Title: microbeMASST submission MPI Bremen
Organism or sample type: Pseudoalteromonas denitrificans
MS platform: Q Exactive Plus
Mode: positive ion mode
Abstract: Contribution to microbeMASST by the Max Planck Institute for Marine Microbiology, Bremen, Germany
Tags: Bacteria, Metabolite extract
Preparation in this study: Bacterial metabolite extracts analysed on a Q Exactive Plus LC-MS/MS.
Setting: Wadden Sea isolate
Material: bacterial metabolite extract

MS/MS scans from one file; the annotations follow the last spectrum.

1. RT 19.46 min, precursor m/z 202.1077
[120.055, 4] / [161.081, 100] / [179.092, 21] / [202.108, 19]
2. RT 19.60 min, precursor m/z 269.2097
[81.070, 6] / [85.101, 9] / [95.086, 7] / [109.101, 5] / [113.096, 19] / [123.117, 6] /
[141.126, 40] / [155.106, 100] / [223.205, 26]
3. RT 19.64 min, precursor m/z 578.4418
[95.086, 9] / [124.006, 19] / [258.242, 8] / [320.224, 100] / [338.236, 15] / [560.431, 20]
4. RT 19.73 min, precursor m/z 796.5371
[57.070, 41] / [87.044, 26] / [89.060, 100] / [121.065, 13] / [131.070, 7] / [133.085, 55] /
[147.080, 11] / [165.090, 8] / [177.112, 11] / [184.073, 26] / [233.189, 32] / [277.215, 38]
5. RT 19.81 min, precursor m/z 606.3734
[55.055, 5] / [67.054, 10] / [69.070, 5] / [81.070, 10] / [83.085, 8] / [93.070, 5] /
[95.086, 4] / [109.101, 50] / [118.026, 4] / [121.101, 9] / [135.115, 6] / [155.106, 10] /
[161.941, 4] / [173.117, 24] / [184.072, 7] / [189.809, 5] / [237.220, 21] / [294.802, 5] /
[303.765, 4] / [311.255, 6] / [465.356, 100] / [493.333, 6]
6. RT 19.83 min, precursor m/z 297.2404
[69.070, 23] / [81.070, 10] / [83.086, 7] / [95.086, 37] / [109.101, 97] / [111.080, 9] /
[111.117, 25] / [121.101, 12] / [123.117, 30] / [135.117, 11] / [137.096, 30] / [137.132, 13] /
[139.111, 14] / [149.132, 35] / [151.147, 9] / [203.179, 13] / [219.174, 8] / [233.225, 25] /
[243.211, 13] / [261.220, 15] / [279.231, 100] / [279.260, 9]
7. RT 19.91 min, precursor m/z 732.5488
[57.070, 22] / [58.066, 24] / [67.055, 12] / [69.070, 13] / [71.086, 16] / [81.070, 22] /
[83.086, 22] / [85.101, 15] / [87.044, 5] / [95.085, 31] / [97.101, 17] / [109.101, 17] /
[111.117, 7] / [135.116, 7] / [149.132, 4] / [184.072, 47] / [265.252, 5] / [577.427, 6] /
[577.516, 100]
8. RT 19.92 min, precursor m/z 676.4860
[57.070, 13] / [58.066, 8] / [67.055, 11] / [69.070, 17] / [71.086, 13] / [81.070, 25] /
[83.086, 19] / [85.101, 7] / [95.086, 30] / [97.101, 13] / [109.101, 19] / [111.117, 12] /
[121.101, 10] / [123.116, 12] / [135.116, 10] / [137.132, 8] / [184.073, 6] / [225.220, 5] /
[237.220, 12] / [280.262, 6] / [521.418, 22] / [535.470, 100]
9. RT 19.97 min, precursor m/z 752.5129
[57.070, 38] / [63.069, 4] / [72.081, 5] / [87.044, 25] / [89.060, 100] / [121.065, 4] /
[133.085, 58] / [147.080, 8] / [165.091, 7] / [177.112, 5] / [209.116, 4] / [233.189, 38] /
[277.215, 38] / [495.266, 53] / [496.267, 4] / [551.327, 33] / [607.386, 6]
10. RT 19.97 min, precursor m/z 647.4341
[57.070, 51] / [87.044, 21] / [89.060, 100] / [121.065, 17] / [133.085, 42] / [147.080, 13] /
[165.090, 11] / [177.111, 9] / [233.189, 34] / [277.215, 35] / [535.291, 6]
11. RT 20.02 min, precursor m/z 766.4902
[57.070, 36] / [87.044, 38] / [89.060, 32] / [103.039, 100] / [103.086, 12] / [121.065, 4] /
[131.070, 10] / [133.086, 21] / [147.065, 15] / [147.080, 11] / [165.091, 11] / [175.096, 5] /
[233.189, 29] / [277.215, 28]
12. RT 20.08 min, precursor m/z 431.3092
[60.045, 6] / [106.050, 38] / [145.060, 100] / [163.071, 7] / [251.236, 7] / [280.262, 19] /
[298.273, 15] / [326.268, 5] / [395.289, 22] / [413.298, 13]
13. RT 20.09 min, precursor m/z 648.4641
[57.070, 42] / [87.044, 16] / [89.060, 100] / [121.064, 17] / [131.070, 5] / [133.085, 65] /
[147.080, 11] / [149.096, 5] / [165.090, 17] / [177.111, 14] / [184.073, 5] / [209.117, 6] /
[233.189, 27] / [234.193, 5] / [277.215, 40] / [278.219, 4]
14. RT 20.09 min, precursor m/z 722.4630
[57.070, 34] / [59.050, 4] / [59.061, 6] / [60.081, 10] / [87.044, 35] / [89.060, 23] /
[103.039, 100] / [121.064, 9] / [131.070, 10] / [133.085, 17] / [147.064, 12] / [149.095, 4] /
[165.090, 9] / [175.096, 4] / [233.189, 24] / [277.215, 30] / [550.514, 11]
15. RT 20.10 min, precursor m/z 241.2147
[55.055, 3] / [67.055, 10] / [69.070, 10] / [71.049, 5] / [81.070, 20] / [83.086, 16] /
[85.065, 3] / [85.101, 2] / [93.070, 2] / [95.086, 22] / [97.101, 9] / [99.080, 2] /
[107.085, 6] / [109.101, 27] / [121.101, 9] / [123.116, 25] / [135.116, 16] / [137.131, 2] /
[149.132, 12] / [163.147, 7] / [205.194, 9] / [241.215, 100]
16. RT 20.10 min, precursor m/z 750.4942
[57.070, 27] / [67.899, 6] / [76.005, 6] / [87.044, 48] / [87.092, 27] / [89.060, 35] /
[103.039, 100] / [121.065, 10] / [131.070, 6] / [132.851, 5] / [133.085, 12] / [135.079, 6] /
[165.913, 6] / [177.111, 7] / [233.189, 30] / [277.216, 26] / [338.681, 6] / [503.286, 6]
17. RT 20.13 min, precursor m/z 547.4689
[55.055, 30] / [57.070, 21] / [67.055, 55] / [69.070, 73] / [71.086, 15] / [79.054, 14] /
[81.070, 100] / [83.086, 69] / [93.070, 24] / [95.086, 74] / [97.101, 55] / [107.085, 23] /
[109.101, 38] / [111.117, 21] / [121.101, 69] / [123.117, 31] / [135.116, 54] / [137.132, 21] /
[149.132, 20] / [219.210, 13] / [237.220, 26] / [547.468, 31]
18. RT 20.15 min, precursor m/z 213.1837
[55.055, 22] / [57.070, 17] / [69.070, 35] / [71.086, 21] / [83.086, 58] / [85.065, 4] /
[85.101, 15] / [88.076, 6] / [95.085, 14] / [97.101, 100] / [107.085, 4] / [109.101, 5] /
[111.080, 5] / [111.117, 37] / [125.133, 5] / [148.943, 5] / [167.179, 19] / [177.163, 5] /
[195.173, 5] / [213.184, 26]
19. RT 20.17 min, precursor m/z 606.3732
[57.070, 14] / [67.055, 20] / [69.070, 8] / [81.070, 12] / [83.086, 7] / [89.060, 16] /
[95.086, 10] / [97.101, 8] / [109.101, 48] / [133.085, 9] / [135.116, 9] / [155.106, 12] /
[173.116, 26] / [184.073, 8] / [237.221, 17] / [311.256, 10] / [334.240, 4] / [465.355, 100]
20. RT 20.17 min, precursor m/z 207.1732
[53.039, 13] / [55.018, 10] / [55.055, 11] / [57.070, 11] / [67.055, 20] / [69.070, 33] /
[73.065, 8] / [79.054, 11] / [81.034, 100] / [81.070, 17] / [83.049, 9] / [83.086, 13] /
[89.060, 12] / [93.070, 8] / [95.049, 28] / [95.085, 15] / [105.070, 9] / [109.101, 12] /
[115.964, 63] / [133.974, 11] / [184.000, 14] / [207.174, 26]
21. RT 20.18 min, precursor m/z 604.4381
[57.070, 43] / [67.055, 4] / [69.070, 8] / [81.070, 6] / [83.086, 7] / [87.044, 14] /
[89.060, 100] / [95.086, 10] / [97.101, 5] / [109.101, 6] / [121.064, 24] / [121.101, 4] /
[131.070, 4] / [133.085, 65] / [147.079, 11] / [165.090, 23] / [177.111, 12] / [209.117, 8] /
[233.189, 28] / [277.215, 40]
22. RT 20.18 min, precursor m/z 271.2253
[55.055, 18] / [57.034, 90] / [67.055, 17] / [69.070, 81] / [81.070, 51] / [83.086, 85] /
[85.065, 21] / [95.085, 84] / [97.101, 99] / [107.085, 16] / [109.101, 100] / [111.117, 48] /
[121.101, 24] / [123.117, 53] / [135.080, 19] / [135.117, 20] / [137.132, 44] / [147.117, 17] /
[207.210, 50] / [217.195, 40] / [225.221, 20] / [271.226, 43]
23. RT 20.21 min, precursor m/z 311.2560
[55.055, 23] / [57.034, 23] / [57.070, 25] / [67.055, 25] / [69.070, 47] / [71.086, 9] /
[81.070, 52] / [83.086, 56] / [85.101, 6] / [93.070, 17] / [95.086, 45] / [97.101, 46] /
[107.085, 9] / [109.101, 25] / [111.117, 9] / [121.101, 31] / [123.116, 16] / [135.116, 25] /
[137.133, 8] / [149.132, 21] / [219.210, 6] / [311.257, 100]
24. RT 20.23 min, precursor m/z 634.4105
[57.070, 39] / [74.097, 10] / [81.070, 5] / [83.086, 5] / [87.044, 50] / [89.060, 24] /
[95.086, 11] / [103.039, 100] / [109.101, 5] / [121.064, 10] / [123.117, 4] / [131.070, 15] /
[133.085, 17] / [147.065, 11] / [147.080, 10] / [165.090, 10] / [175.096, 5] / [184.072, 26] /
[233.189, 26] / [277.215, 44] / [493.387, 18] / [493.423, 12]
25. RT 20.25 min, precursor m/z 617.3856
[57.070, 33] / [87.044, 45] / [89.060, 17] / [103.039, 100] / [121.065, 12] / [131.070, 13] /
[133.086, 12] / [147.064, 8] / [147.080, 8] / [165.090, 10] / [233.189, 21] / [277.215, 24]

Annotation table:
1 (202.1077): Ion formula C10H12N5+; adduct and structure open. (p = 0.99).
Peak assignments: 202.108 C10H12N5+ (precursor) | 161.081 C8H9N4+ (C2H3N lost) | 120.055 C6H6N3+ (C4H6N2 lost)
2 (269.2097): Ion formula C16H29O3+; adduct and structure open. (p = 0.99).
Peak assignments: 223.205 C15H27O+ (CH2O2 lost) | 155.106 C9H15O2+ | 141.126 C9H17O+ | 123.117 C9H15+ | 113.096 C7H13O+ | 109.101 C8H13+ | 95.086 C7H11+ | 85.101 C6H13+ | 81.070 C6H9+
3 (578.4418): C31H64NO6S+; most likely C31H63NO6S as [M+H]+. No structure assigned. Class: Fatty Acyls. (p = 0.96).
Chance of each structure for C31H63NO6S [M+H]+: CCCCCCCCCCCCCC(O)C(=O)NC(CS(=O)(=O)O)C(O)CCCCCCCCCCCCC 0.12 | CC(C)CCCCCCCCCCC(O)C(=O)NC(CS(=O)(=O)O)C(O)CCCCCCCCCCC(C)C (in silico) 0.08 | none of these 0.80
Peak assignments: 560.431 C31H62NO5S+ (H2O lost) | 338.236 C16H36NO4S+ | 320.224 C16H34NO3S+ | 258.242 C15H32NO2+ | 124.006 C2H6NO3S+ | 95.086 C7H11+
4 (796.5371): C40H78NO14+; most likely C40H74O14 as [M+NH4]+. No structure assigned. Class: Benzene and substituted derivatives. (p = 0.97).
Chance of each structure for C40H74O14 [M+NH4]+: Triton X-100.13, CC(C)(C)CC(C)(C)c1ccc(OCCOCCOCCOCCOCCOCCOCCOCCOCCOCCOCCOCCOCCO)cc1 0.48 | CCCCCCCCc1ccc(OCCOCCOCCOCCOCCOCCOCCOCCOCCOCCOCCOCCOCCO)cc1 0.15 | none of these 0.37
Peak assignments: 277.215 C18H29O2+ | 233.189 C16H25O+ | 184.073 C9H12O4+• | 177.112 C8H17O4+ | 165.090 C10H13O2+ | 147.080 C10H11O+ | 133.085 C6H13O3+ | 131.070 C6H11O3+ | 121.065 C8H9O+ | 89.060 C4H9O2+ | 87.044 C4H7O2+ | 57.070 C4H9+
5 (606.3734): Ion formula C30H57NO9P+; adduct and structure open. Class: Glycerophospholipids.
Peak assignments: 465.356 C28H49O5+ | 237.220 C16H29O+ | 173.117 C9H17O3+ | 155.106 C9H15O2+ | 121.101 C9H13+ | 109.101 C8H13+ | 95.086 C7H11+ | 93.070 C7H9+ | 83.085 C6H11+ | 81.070 C6H9+ | 69.070 C5H9+ | 67.054 C5H7+ | 55.055 C4H7+
6 (297.2404): Ion formula C18H33O3+; adduct and structure open. (p = 1.00).
Peak assignments: 279.231 C18H31O2+ (H2O lost) | 261.220 C18H29O+ (2 H2O lost) | 243.211 C18H27+ (3 H2O lost) | 233.225 C17H29+ (CH2O2 + H2O lost) | 219.174 C15H23O+ (C3H10O2 lost) | 203.179 C15H23+ (C3H10O3 lost) | 151.147 C11H19+ | 149.132 C11H17+ | 139.111 C9H15O+ | 137.132 C10H17+ | 137.096 C9H13O+ | 135.117 C10H15+ | 123.117 C9H15+ | 121.101 C9H13+ | 111.117 C8H15+ | 111.080 C7H11O+ | 109.101 C8H13+ | 95.086 C7H11+ | 83.086 C6H11+ | 81.070 C6H9+ | 69.070 C5H9+
7 (732.5488): C40H79NO8P+; most likely C40H78NO8P as [M+H]+. No structure assigned.
Chance of each structure for C40H78NO8P [M+H]+: PE-NMe(18:0/16:1(9Z)), CCCCCCC=CCCCCCCCC(=O)OC(COC(=O)CCCCCCCCCCCCCCCCC)COP(=O)(O)OCCNC 0.19 | PE-NMe(16:1(9Z)/18:0), CCCCCCC=CCCCCCCCC(=O)OCC(COP(=O)(O)OCCNC)OC(=O)CCCCCCCCCCCCCCCCC 0.16 | none of these 0.65
Peak assignments: 577.516 C37H69O4+ | 265.252 C18H33O+ | 184.072 C5H15NO4P+ | 149.132 C11H17+ | 135.116 C10H15+ | 111.117 C8H15+ | 109.101 C8H13+ | 97.101 C7H13+ | 95.085 C7H11+ | 87.044 C4H7O2+ | 85.101 C6H13+ | 83.086 C6H11+ | 81.070 C6H9+ | 71.086 C5H11+ | 69.070 C5H9+ | 67.055 C5H7+ | 58.066 C3H8N+ | 57.070 C4H9+
8 (676.4860): Ion formula C36H71NO8P+; adduct and structure open. Class: Glycerophospholipids.
Peak assignments: 535.470 C34H63O4+ | 521.418 C32H57O5+ | 280.262 C18H34NO+ | 237.220 C16H29O+ | 225.220 C15H29O+ | 184.073 C5H15NO4P+ | 137.132 C10H17+ | 135.116 C10H15+ | 123.116 C9H15+ | 121.101 C9H13+ | 111.117 C8H15+ | 109.101 C8H13+ | 97.101 C7H13+ | 95.086 C7H11+ | 85.101 C6H13+ | 83.086 C6H11+ | 81.070 C6H9+ | 71.086 C5H11+ | 69.070 C5H9+ | 67.055 C5H7+ | 58.066 C3H8N+ | 57.070 C4H9+
9 (752.5129): Ion formula C38H74NO13+; adduct and structure open. Class: Benzene and substituted derivatives.
Peak assignments: 277.215 C18H29O2+ | 233.189 C16H25O+ | 209.116 C12H17O3+ | 177.112 C8H17O4+ | 165.091 C10H13O2+ | 147.080 C10H11O+ | 133.085 C6H13O3+ | 121.065 C8H9O+ | 89.060 C4H9O2+ | 87.044 C4H7O2+ | 57.070 C4H9+
10 (647.4341): C34H63O11+; most likely C34H62O11 as [M+H]+. No structure assigned.
Chance of each structure for C34H62O11 [M+H]+: Oxtoxynol-10, CC(C)(C)CC(C)(C)c1ccc(OCCOCCOCCOCCOCCOCCOCCOCCOCCOCCO)cc1 0.46 | none of these 0.54
Peak assignments: 277.215 C18H29O2+ | 233.189 C16H25O+ | 177.111 C8H17O4+ | 165.090 C10H13O2+ | 147.080 C10H11O+ | 133.085 C6H13O3+ | 121.065 C8H9O+ | 89.060 C4H9O2+ | 87.044 C4H7O2+ | 57.070 C4H9+
11 (766.4902): C38H72NO14+; most likely C38H68O14 as [M+NH4]+. No structure assigned. Class: Benzene and substituted derivatives. (p = 0.98).
Chance of each structure for C38H68O14 [M+NH4]+: CCCCCCCCc1ccc(OCCOCCOCCOCCOCCOCCOCCOCCOCCOCCOCCOCC(=O)O)cc1 0.16 | CC(C)(C)CC(C)(C)c1ccc(OCCOCCOCCOCCOCCOCCOCCOCCOCCOCCOCCOCC(=O)O)cc1 (in silico) 0.16 | none of these 0.68
Peak assignments: 277.215 C18H29O2+ | 233.189 C16H25O+ | 175.096 C8H15O4+ | 165.091 C10H13O2+ | 147.080 C10H11O+ | 147.065 C6H11O4+ | 133.086 C6H13O3+ | 131.070 C6H11O3+ | 121.065 C8H9O+ | 103.039 C4H7O3+ | 89.060 C4H9O2+ | 87.044 C4H7O2+ | 57.070 C4H9+
12 (431.3092): C22H43N2O6+; most likely C22H42N2O6 as [M+H]+. No structure assigned. Class: Carboxylic acids and derivatives. (p = 0.97).
Chance of each structure for C22H42N2O6 [M+H]+: N-3-hydroxy-13-methyl-hexadecanoyl glycyl-serine, CC(C)CCCCCCCCCCCC(O)CC(=O)NCC(=O)NC(CO)C(=O)O 0.30 | CCCCCCCCCCCCCCC(O)CC(=O)NCC(=O)NC(CO)C(=O)O (in silico) 0.03 | CCCC(C)CCCCCCCCCC(O)CC(=O)NCC(=O)NC(CO)C(=O)O 0.03 | none of these 0.64
Peak assignments: 395.289 C22H39N2O4+ (2 H2O lost) | 326.268 C19H36NO3+ | 298.273 C18H36NO2+ | 280.262 C18H34NO+ | 251.236 C17H31O+ | 163.071 C5H11N2O4+ | 145.060 C5H9N2O3+ | 106.050 C3H8NO3+ | 60.045 C2H6NO+
13 (648.4641): C34H66NO10+; most likely C34H62O10 as [M+NH4]+. No structure assigned. Class: Benzene and substituted derivatives.
Chance of each structure for C34H62O10 [M+NH4]+: CCOCCOCCOCCOCCOCCOCCOCCOCCOCCOc1ccc(C(C)(C)CC(C)(C)C)cc1 (in silico) 0.19 | none of these 0.81
Peak assignments: 277.215 C18H29O2+ | 233.189 C16H25O+ | 209.117 C12H17O3+ | 165.090 C10H13O2+ | 149.096 C10H13O+ | 147.080 C10H11O+ | 131.070 C6H11O3+ | 121.064 C8H9O+ | 87.044 C4H7O2+ | 57.070 C4H9+
14 (722.4630): C36H68NO13+; most likely C36H64O13 as [M+NH4]+. No structure assigned.
Chance of each structure for C36H64O13 [M+NH4]+: CC(C)(C)CC(C)(C)c1ccc(OCCOCCOCCOCCOCCOCCOCCOCCOCCOCCOCC(=O)O)cc1 0.49 | CCCCCCCCc1ccc(OCCOCCOCCOCCOCCOCCOCCOCCOCCOCCOCC(=O)O)cc1 0.27 | none of these 0.24
Peak assignments: 277.215 C18H29O2+ | 233.189 C16H25O+ | 175.096 C8H15O4+ | 165.090 C10H13O2+ | 149.095 C10H13O+ | 147.064 C6H11O4+ | 133.085 C6H13O3+ | 131.070 C6H11O3+ | 121.064 C8H9O+ | 103.039 C4H7O3+ | 89.060 C4H9O2+ | 87.044 C4H7O2+ | 59.050 C3H7O+ | 57.070 C4H9+
15 (241.2147): Ion formula C15H29O2+; adduct and structure open.
Peak assignments: 241.215 C15H29O2+ (precursor) | 205.194 C15H25+ (2 H2O lost) | 163.147 C12H19+ (C3H10O2 lost) | 137.131 C10H17+ | 123.116 C9H15+ | 121.101 C9H13+ | 109.101 C8H13+ | 107.085 C8H11+ | 99.080 C6H11O+ | 97.101 C7H13+ | 95.086 C7H11+ | 93.070 C7H9+ | 85.101 C6H13+ | 85.065 C5H9O+ | 83.086 C6H11+ | 81.070 C6H9+ | 71.049 C4H7O+ | 69.070 C5H9+ | 67.055 C5H7+ | 55.055 C4H7+
16 (750.4942): C38H72NO13+; most likely C38H68O13 as [M+NH4]+. No structure assigned.
Peak assignments: 503.286 C25H43O10+ | 277.216 C18H29O2+ | 233.189 C16H25O+ | 177.111 C8H17O4+ | 133.085 C6H13O3+ | 131.070 C6H11O3+ | 121.065 C8H9O+ | 103.039 C4H7O3+ | 89.060 C4H9O2+ | 87.044 C4H7O2+ | 57.070 C4H9+
17 (547.4689): Ion formula C35H63O4+; adduct and structure open. Class: Glycerolipids. (p = 0.99).
Peak assignments: 547.468 C35H63O4+ (precursor) | 237.220 C16H29O+ | 219.210 C16H27+ | 149.132 C11H17+ | 137.132 C10H17+ | 135.116 C10H15+ | 123.117 C9H15+ | 121.101 C9H13+ | 111.117 C8H15+ | 109.101 C8H13+ | 107.085 C8H11+ | 97.101 C7H13+ | 95.086 C7H11+ | 93.070 C7H9+ | 83.086 C6H11+ | 81.070 C6H9+ | 79.054 C6H7+ | 71.086 C5H11+ | 69.070 C5H9+ | 67.055 C5H7+ | 57.070 C4H9+ | 55.055 C4H7+
18 (213.1837): Ion formula C13H25O2+; adduct and structure open.
Peak assignments: 213.184 C13H25O2+ (precursor) | 195.173 C13H23O+ (H2O lost) | 177.163 C13H21+ (2 H2O lost) | 167.179 C12H23+ (CH2O2 lost) | 125.133 C9H17+ (C4H8O2 lost) | 111.117 C8H15+ | 111.080 C7H11O+ | 109.101 C8H13+ | 107.085 C8H11+ | 97.101 C7H13+ | 95.085 C7H11+ | 85.101 C6H13+ | 85.065 C5H9O+ | 83.086 C6H11+ | 71.086 C5H11+ | 69.070 C5H9+ | 57.070 C4H9+ | 55.055 C4H7+
19 (606.3732): Ion formula C30H57NO9P+; adduct and structure open.
Peak assignments: 465.355 C28H49O5+ | 311.256 C19H35O3+ | 237.221 C16H29O+ | 184.073 C5H15NO4P+ | 173.116 C9H17O3+ | 155.106 C9H15O2+ | 135.116 C10H15+ | 133.085 C6H13O3+ | 109.101 C8H13+ | 97.101 C7H13+ | 95.086 C7H11+ | 89.060 C4H9O2+ | 83.086 C6H11+ | 81.070 C6H9+ | 69.070 C5H9+ | 67.055 C5H7+ | 57.070 C4H9+
20 (207.1732): Ion formula C14H23O+; adduct and structure open.
Peak assignments: 207.174 C14H23O+ (precursor) | 109.101 C8H13+ (C6H10O lost) | 105.070 C8H9+ | 95.085 C7H11+ | 95.049 C6H7O+ | 93.070 C7H9+ | 83.086 C6H11+ | 83.049 C5H7O+ | 81.070 C6H9+ | 81.034 C5H5O+ | 79.054 C6H7+ | 73.065 C4H9O+ | 69.070 C5H9+ | 67.055 C5H7+ | 57.070 C4H9+ | 55.055 C4H7+ | 55.018 C3H3O+ | 53.039 C4H5+
21 (604.4381): C32H62NO9+; most likely C32H58O9 as [M+NH4]+. No structure assigned. Class: Benzene and substituted derivatives. (p = 0.95).
Chance of each structure for C32H58O9 [M+NH4]+: CCOCCOCCOCCOCCOCCOCCOCCOCCOc1ccc(C(C)(C)CC(C)(C)C)cc1 (in silico) 0.18 | none of these 0.82
Peak assignments: 277.215 C18H29O2+ | 233.189 C16H25O+ | 209.117 C12H17O3+ | 165.090 C10H13O2+ | 147.079 C10H11O+ | 131.070 C6H11O3+ | 121.101 C9H13+ | 121.064 C8H9O+ | 109.101 C8H13+ | 97.101 C7H13+ | 95.086 C7H11+ | 87.044 C4H7O2+ | 83.086 C6H11+ | 81.070 C6H9+ | 69.070 C5H9+ | 67.055 C5H7+ | 57.070 C4H9+
22 (271.2253): C16H31O3+; most likely C16H30O3 as [M+H]+. No structure assigned.
Peak assignments: 271.226 C16H31O3+ (precursor) | 225.221 C15H29O+ (CH2O2 lost) | 217.195 C16H25+ (3 H2O lost) | 207.210 C15H27+ (CH2O2 + H2O lost) | 147.117 C11H15+ | 137.132 C10H17+ | 135.117 C10H15+ | 135.080 C9H11O+ | 123.117 C9H15+ | 121.101 C9H13+ | 111.117 C8H15+ | 109.101 C8H13+ | 107.085 C8H11+ | 97.101 C7H13+ | 95.085 C7H11+ | 85.065 C5H9O+ | 83.086 C6H11+ | 81.070 C6H9+ | 69.070 C5H9+ | 67.055 C5H7+ | 57.034 C3H5O+ | 55.055 C4H7+
23 (311.2560): Ion formula C19H35O3+; adduct and structure open. Class: Glycerolipids. Possibly formed in the source.
Peak assignments: 311.257 C19H35O3+ (precursor) | 219.210 C16H27+ (C3H8O3 lost) | 149.132 C11H17+ | 137.133 C10H17+ | 135.116 C10H15+ | 123.116 C9H15+ | 121.101 C9H13+ | 111.117 C8H15+ | 109.101 C8H13+ | 107.085 C8H11+ | 97.101 C7H13+ | 95.086 C7H11+ | 93.070 C7H9+ | 85.101 C6H13+ | 83.086 C6H11+ | 81.070 C6H9+ | 71.086 C5H11+ | 69.070 C5H9+ | 67.055 C5H7+ | 57.070 C4H9+ | 57.034 C3H5O+ | 55.055 C4H7+
24 (634.4105): Ion formula C32H60NO11+; adduct and structure open. Class: Benzene and substituted derivatives.
Peak assignments: 493.423 C31H57O4+ | 493.387 C30H53O5+ | 277.215 C18H29O2+ | 233.189 C16H25O+ | 184.072 C9H12O4+• | 175.096 C8H15O4+ | 165.090 C10H13O2+ | 147.080 C10H11O+ | 147.065 C6H11O4+ | 133.085 C6H13O3+ | 131.070 C6H11O3+ | 123.117 C9H15+ | 121.064 C8H9O+ | 109.101 C8H13+ | 103.039 C4H7O3+ | 95.086 C7H11+ | 89.060 C4H9O2+ | 87.044 C4H7O2+ | 83.086 C6H11+ | 81.070 C6H9+ | 57.070 C4H9+
25 (617.3856): Ion formula C32H57O11+; adduct and structure open. Class: Benzene and substituted derivatives. (p = 0.99).
Peak assignments: 277.215 C18H29O2+ | 233.189 C16H25O+ | 165.090 C10H13O2+ | 147.080 C10H11O+ | 147.064 C6H11O4+ | 133.086 C6H13O3+ | 131.070 C6H11O3+ | 121.065 C8H9O+ | 103.039 C4H7O3+ | 89.060 C4H9O2+ | 87.044 C4H7O2+ | 57.070 C4H9+
